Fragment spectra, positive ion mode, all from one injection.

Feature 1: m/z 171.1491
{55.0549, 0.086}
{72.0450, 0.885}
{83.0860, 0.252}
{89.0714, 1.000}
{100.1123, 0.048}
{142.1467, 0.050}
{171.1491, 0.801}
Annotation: Ion C9H19N2O+, likely [M+H]+ of C9H18N2O; structure open. (p = 0.90). Observed at 14.9 min.
Ranked candidates for C9H18N2O [M+H]+: 3-Cyclohexyl-1,1-dimethylurea, CN(C)C(=O)NC1CCCCC1 28%; something else 72%
Peak formulas, by exact mass: 55.0549: C4H7+; 72.0450: C3H6NO+ (C6H13N lost); 83.0860: C6H11+ (C3H8N2O lost); 89.0714: C3H9N2O+ (C6H10 lost); 100.1123: C6H14N+ (C3H5NO lost); 171.1491: precursor

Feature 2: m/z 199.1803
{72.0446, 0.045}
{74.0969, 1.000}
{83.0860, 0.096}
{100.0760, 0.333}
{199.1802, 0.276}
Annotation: Ion C11H23N2O+, likely [M+H]+ of C11H22N2O; structure open. (p = 0.96). Observed at 15.0 min.
Ranked candidates for C11H22N2O [M+H]+: 3-cyclohexyl-1,1-diethylurea, CCN(CC)C(=O)NC1CCCCC1 20%; something else 80%
Peak formulas, by exact mass: 72.0446: C3H6NO+; 74.0969: C4H12N+; 83.0860: C6H11+; 100.0760: C5H10NO+ (C6H13N lost); 199.1802: precursor

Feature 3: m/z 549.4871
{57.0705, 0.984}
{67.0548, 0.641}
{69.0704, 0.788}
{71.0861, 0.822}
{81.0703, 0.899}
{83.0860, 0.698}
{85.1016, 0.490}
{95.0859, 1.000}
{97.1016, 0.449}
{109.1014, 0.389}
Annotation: Ion C35H65O4+, likely [M+H-H2O]+ of C35H66O5; structure open. (p = 0.97). Observed at 14.5 min.
Peak formulas, by exact mass: 57.0705: C4H9+; 67.0548: C5H7+; 69.0704: C5H9+; 71.0861: C5H11+; 81.0703: C6H9+; 83.0860: C6H11+; 85.1016: C6H13+; 95.0859: C7H11+; 97.1016: C7H13+; 109.1014: C8H13+

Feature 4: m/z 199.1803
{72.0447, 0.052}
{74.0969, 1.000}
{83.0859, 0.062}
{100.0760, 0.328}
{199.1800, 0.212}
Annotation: Ion C11H23N2O+, likely [M+H]+ of C11H22N2O; structure open. (p = 0.96). Observed at 14.3 min.
Ranked candidates for C11H22N2O [M+H]+: 3-cyclohexyl-1,1-diethylurea, CCN(CC)C(=O)NC1CCCCC1 20%; something else 80%
Peak formulas, by exact mass: 72.0447: C3H6NO+; 74.0969: C4H12N+; 83.0859: C6H11+; 100.0760: C5H10NO+ (C6H13N lost); 199.1800: precursor

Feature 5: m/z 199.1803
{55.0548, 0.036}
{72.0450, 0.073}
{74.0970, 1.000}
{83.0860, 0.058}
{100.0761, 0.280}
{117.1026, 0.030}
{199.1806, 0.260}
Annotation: Ion C11H23N2O+, likely [M+H]+ of C11H22N2O; structure open. (p = 0.96). Observed at 14.6 min.
Ranked candidates for C11H22N2O [M+H]+: 3-cyclohexyl-1,1-diethylurea, CCN(CC)C(=O)NC1CCCCC1 20%; something else 80%
Peak formulas, by exact mass: 72.0450: C3H6NO+; 74.0970: C4H12N+; 83.0860: C6H11+; 100.0761: C5H10NO+ (C6H13N lost); 199.1806: precursor

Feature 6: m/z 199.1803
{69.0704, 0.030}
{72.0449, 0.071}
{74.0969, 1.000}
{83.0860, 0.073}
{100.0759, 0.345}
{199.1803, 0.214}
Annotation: Ion C11H23N2O+, likely [M+H]+ of C11H22N2O; structure open. (p = 0.96). Observed at 14.1 min.
Ranked candidates for C11H22N2O [M+H]+: 3-cyclohexyl-1,1-diethylurea, CCN(CC)C(=O)NC1CCCCC1 20%; something else 80%
Peak formulas, by exact mass: 72.0449: C3H6NO+; 74.0969: C4H12N+; 83.0860: C6H11+; 100.0759: C5H10NO+ (C6H13N lost); 199.1803: precursor

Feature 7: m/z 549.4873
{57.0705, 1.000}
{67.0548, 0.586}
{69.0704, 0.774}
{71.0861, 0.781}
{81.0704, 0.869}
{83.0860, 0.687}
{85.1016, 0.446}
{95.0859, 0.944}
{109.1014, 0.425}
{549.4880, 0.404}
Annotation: Ion C35H65O4+, likely [M+H-H2O]+ of C35H66O5; structure open. (p = 0.97). Observed at 14.6 min.
Peak formulas, by exact mass: 57.0705: C4H9+; 67.0548: C5H7+; 69.0704: C5H9+; 71.0861: C5H11+; 81.0704: C6H9+; 83.0860: C6H11+; 85.1016: C6H13+; 95.0859: C7H11+; 109.1014: C8H13+; 549.4880: precursor

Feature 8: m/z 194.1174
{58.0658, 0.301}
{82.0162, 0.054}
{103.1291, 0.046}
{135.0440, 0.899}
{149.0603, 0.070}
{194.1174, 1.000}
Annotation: Ion C11H16NO2+, likely [M+H]+ of C11H15NO2; structure open. (p = 0.94). Observed at 14.1 min.
Ranked candidates for C11H15NO2 [M+H]+: 1,3-Benzodioxolylbutanamine, CCC(N)Cc1ccc2c(c1)OCO2 10%; something else 90%
Peak formulas, by exact mass: 58.0658: C3H8N+; 135.0440: C8H7O2+ (C3H9N lost); 149.0603: C9H9O2+ (C2H7N lost); 194.1174: precursor

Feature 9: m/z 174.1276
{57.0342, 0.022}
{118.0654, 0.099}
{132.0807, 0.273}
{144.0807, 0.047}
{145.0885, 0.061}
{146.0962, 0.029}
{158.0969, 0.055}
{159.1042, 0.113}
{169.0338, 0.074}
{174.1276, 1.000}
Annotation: [M+H]+, C12H15N, CC1=CC(C)(C)Nc2ccccc21, 2,2,4-Trimethyl-1,2-dihydroquinoline [level 2] Isomers are not excluded. Observed at 13.9 min.
Peak formulas, by exact mass: 118.0654: C8H8N+ (C4H8 lost); 132.0807: C9H10N+ (C3H6 lost); 144.0807: C10H10N+ (C2H6 lost); 145.0885: C10H11N+•; 158.0969: C11H12N+ (CH4 lost); 159.1042: C11H13N+•; 174.1276: precursor

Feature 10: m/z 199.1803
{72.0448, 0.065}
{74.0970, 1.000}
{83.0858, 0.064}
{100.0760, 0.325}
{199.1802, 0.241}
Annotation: Ion C11H23N2O+, likely [M+H]+ of C11H22N2O; structure open. Likely class: Organic carbonic acids and derivatives. (p = 0.96). Observed at 14.5 min.
Ranked candidates for C11H22N2O [M+H]+: 3-cyclohexyl-1,1-diethylurea, CCN(CC)C(=O)NC1CCCCC1 20%; something else 80%
Peak formulas, by exact mass: 72.0448: C3H6NO+; 74.0970: C4H12N+; 83.0858: C6H11+; 100.0760: C5H10NO+ (C6H13N lost); 199.1802: precursor

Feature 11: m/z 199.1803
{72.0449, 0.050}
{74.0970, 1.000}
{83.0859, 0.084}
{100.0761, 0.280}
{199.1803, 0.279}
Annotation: Ion C11H23N2O+, likely [M+H]+ of C11H22N2O; structure open. Likely class: Organic carbonic acids and derivatives. (p = 0.96). Observed at 14.0 min.
Ranked candidates for C11H22N2O [M+H]+: 3-cyclohexyl-1,1-diethylurea, CCN(CC)C(=O)NC1CCCCC1 20%; something else 80%
Peak formulas, by exact mass: 72.0449: C3H6NO+; 74.0970: C4H12N+; 83.0859: C6H11+; 100.0761: C5H10NO+ (C6H13N lost); 199.1803: precursor

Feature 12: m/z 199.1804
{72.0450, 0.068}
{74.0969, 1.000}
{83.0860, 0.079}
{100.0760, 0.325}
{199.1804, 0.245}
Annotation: Ion C11H23N2O+, likely [M+H]+ of C11H22N2O; structure open. Likely class: Organic carbonic acids and derivatives. (p = 0.96). Observed at 14.8 min.
Ranked candidates for C11H22N2O [M+H]+: 3-cyclohexyl-1,1-diethylurea, CCN(CC)C(=O)NC1CCCCC1 20%; something else 80%
Peak formulas, by exact mass: 72.0450: C3H6NO+; 74.0969: C4H12N+; 83.0860: C6H11+; 100.0760: C5H10NO+ (C6H13N lost); 199.1804: precursor

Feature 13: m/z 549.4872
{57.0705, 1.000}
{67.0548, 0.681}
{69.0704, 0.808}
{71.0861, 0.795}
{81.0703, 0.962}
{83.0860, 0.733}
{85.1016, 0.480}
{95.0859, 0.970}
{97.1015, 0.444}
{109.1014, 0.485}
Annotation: Ion C35H65O4+, likely [M+H-H2O]+ of C35H66O5; structure open. (p = 0.97). Observed at 14.1 min.
Peak formulas, by exact mass: 57.0705: C4H9+; 67.0548: C5H7+; 69.0704: C5H9+; 71.0861: C5H11+; 81.0703: C6H9+; 83.0860: C6H11+; 85.1016: C6H13+; 95.0859: C7H11+; 97.1015: C7H13+; 109.1014: C8H13+

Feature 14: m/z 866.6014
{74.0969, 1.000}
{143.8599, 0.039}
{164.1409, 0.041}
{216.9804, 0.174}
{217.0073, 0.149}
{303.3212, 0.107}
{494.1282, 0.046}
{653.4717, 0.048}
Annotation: Unassigned. Observed at 13.8 min.

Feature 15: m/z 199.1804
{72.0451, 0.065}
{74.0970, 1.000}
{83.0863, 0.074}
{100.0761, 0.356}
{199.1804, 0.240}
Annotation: Ion C11H23N2O+, likely [M+H]+ of C11H22N2O; structure open. (p = 0.96). Observed at 14.9 min.
Ranked candidates for C11H22N2O [M+H]+: 3-cyclohexyl-1,1-diethylurea, CCN(CC)C(=O)NC1CCCCC1 20%; something else 80%
Peak formulas, by exact mass: 72.0451: C3H6NO+; 74.0970: C4H12N+; 83.0863: C6H11+; 100.0761: C5H10NO+ (C6H13N lost); 199.1804: precursor

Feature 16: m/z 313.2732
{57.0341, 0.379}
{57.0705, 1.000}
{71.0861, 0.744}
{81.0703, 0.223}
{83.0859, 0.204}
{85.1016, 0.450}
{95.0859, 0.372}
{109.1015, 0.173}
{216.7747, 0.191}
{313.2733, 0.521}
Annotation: Ion formula C19H37O3+; adduct and structure open. Likely class: Glycerolipids. (p = 1.00). Observed at 14.5 min.
Peak formulas, by exact mass: 57.0341: C3H5O+; 57.0705: C4H9+; 71.0861: C5H11+; 81.0703: C6H9+; 83.0859: C6H11+; 85.1016: C6H13+; 95.0859: C7H11+; 109.1015: C8H13+; 313.2733: precursor

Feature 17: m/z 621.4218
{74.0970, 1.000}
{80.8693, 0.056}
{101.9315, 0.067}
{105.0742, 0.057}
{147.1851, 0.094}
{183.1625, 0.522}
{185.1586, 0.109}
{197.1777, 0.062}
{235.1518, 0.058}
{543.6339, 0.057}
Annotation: No confident match or formula. Observed at 14.4 min.

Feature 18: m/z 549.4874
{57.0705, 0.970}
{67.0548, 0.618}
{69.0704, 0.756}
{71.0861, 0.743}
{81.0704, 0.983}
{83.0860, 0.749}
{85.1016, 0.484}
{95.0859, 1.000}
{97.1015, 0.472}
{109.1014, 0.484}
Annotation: Ion C35H65O4+, likely [M+H-H2O]+ of C35H66O5; structure open. Likely class: Glycerolipids. (p = 0.97). Observed at 14.9 min.
Peak formulas, by exact mass: 57.0705: C4H9+; 67.0548: C5H7+; 69.0704: C5H9+; 71.0861: C5H11+; 81.0704: C6H9+; 83.0860: C6H11+; 85.1016: C6H13+; 95.0859: C7H11+; 97.1015: C7H13+; 109.1014: C8H13+

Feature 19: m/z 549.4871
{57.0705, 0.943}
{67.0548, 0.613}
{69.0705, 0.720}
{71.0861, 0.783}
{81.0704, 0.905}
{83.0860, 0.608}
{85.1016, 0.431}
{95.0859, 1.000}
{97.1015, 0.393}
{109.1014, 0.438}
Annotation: Ion C35H65O4+, likely [M+H-H2O]+ of C35H66O5; structure open. (p = 0.97). Observed at 14.0 min.
Peak formulas, by exact mass: 57.0705: C4H9+; 67.0548: C5H7+; 69.0705: C5H9+; 71.0861: C5H11+; 81.0704: C6H9+; 83.0860: C6H11+; 85.1016: C6H13+; 95.0859: C7H11+; 97.1015: C7H13+; 109.1014: C8H13+

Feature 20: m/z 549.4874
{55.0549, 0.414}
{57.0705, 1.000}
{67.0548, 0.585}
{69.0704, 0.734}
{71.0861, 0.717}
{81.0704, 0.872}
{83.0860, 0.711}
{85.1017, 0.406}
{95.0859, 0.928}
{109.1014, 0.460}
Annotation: Ion C35H65O4+, likely [M+H-H2O]+ of C35H66O5; structure open. (p = 0.97). Observed at 14.7 min.
Peak formulas, by exact mass: 55.0549: C4H7+; 57.0705: C4H9+; 67.0548: C5H7+; 69.0704: C5H9+; 71.0861: C5H11+; 81.0704: C6H9+; 83.0860: C6H11+; 85.1017: C6H13+; 95.0859: C7H11+; 109.1014: C8H13+

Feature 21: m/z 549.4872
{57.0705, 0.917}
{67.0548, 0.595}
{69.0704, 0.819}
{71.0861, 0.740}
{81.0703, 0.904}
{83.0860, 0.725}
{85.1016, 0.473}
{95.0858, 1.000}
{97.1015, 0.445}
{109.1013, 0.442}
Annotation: Ion C35H65O4+, likely [M+H-H2O]+ of C35H66O5; structure open. (p = 0.97). Observed at 13.9 min.
Peak formulas, by exact mass: 57.0705: C4H9+; 67.0548: C5H7+; 69.0704: C5H9+; 71.0861: C5H11+; 81.0703: C6H9+; 83.0860: C6H11+; 85.1016: C6H13+; 95.0858: C7H11+; 97.1015: C7H13+; 109.1013: C8H13+

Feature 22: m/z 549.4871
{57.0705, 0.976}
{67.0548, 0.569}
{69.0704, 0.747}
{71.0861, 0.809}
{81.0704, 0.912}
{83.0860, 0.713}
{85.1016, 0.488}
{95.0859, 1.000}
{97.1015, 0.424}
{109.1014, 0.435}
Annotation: Ion C35H65O4+, likely [M+H-H2O]+ of C35H66O5; structure open. Likely class: Glycerolipids. (p = 0.97). Observed at 14.4 min.
Peak formulas, by exact mass: 57.0705: C4H9+; 67.0548: C5H7+; 69.0704: C5H9+; 71.0861: C5H11+; 81.0704: C6H9+; 83.0860: C6H11+; 85.1016: C6H13+; 95.0859: C7H11+; 97.1015: C7H13+; 109.1014: C8H13+

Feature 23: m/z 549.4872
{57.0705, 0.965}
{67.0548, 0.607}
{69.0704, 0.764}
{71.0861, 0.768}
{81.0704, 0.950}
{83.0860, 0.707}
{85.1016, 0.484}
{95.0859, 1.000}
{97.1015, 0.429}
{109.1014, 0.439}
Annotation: Ion C35H65O4+, likely [M+H-H2O]+ of C35H66O5; structure open. Likely class: Glycerolipids. (p = 0.97). Observed at 14.3 min.
Peak formulas, by exact mass: 57.0705: C4H9+; 67.0548: C5H7+; 69.0704: C5H9+; 71.0861: C5H11+; 81.0704: C6H9+; 83.0860: C6H11+; 85.1016: C6H13+; 95.0859: C7H11+; 97.1015: C7H13+; 109.1014: C8H13+

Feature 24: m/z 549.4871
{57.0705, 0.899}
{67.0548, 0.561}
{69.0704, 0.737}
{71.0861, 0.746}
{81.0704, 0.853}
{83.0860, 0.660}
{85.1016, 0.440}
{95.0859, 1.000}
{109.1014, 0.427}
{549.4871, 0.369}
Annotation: Ion C35H65O4+, likely [M+H-H2O]+ of C35H66O5; structure open. (p = 0.97). Observed at 14.4 min.
Peak formulas, by exact mass: 57.0705: C4H9+; 67.0548: C5H7+; 69.0704: C5H9+; 71.0861: C5H11+; 81.0704: C6H9+; 83.0860: C6H11+; 85.1016: C6H13+; 95.0859: C7H11+; 109.1014: C8H13+; 549.4871: precursor

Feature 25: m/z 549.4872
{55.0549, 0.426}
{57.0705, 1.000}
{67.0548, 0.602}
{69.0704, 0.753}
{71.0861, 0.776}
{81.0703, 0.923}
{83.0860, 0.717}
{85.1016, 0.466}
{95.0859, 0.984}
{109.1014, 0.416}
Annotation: Ion C35H65O4+, likely [M+H-H2O]+ of C35H66O5; structure open. Likely class: Glycerolipids. (p = 0.97). Observed at 14.8 min.
Peak formulas, by exact mass: 55.0549: C4H7+; 57.0705: C4H9+; 67.0548: C5H7+; 69.0704: C5H9+; 71.0861: C5H11+; 81.0703: C6H9+; 83.0860: C6H11+; 85.1016: C6H13+; 95.0859: C7H11+; 109.1014: C8H13+

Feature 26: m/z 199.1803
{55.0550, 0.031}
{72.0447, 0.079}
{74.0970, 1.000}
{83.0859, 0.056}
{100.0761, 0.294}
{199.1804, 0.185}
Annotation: Ion C11H23N2O+, likely [M+H]+ of C11H22N2O; structure open. (p = 0.96). Observed at 14.2 min.
Ranked candidates for C11H22N2O [M+H]+: 3-cyclohexyl-1,1-diethylurea, CCN(CC)C(=O)NC1CCCCC1 20%; something else 80%
Peak formulas, by exact mass: 72.0447: C3H6NO+; 74.0970: C4H12N+; 83.0859: C6H11+; 100.0761: C5H10NO+ (C6H13N lost); 199.1804: precursor

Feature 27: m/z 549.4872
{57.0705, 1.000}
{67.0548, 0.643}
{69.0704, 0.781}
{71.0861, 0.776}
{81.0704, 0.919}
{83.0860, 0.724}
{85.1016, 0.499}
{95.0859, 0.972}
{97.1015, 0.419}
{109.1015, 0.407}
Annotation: Ion C35H65O4+, likely [M+H-H2O]+ of C35H66O5; structure open. (p = 0.97). Observed at 14.2 min.
Peak formulas, by exact mass: 57.0705: C4H9+; 67.0548: C5H7+; 69.0704: C5H9+; 71.0861: C5H11+; 81.0704: C6H9+; 83.0860: C6H11+; 85.1016: C6H13+; 95.0859: C7H11+; 97.1015: C7H13+; 109.1015: C8H13+

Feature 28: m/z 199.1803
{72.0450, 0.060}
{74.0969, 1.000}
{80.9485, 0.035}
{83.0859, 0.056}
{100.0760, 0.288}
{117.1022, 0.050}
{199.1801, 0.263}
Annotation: Ion C11H23N2O+, likely [M+H]+ of C11H22N2O; structure open. (p = 0.96). Observed at 13.9 min.
Ranked candidates for C11H22N2O [M+H]+: 3-cyclohexyl-1,1-diethylurea, CCN(CC)C(=O)NC1CCCCC1 20%; something else 80%
Peak formulas, by exact mass: 72.0450: C3H6NO+; 74.0969: C4H12N+; 83.0859: C6H11+; 100.0760: C5H10NO+ (C6H13N lost); 117.1022: C5H13N2O+ (C6H10 lost); 199.1801: precursor

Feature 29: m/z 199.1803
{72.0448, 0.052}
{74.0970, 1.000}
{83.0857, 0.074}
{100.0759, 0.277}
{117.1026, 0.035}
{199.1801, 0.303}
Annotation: Ion C11H23N2O+, likely [M+H]+ of C11H22N2O; structure open. Likely class: Organic carbonic acids and derivatives. (p = 0.96). Observed at 14.7 min.
Ranked candidates for C11H22N2O [M+H]+: 3-cyclohexyl-1,1-diethylurea, CCN(CC)C(=O)NC1CCCCC1 20%; something else 80%
Peak formulas, by exact mass: 72.0448: C3H6NO+; 74.0970: C4H12N+; 83.0857: C6H11+; 100.0759: C5H10NO+ (C6H13N lost); 199.1801: precursor

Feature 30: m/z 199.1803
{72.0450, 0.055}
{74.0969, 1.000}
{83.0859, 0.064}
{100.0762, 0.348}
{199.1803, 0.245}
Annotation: Ion C11H23N2O+, likely [M+H]+ of C11H22N2O; structure open. (p = 0.96). Observed at 14.4 min.
Ranked candidates for C11H22N2O [M+H]+: 3-cyclohexyl-1,1-diethylurea, CCN(CC)C(=O)NC1CCCCC1 20%; something else 80%
Peak formulas, by exact mass: 72.0450: C3H6NO+; 74.0969: C4H12N+; 83.0859: C6H11+; 100.0762: C5H10NO+ (C6H13N lost); 199.1803: precursor

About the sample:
MS platform: Q Exactive HF
Run type: blank
Dataset: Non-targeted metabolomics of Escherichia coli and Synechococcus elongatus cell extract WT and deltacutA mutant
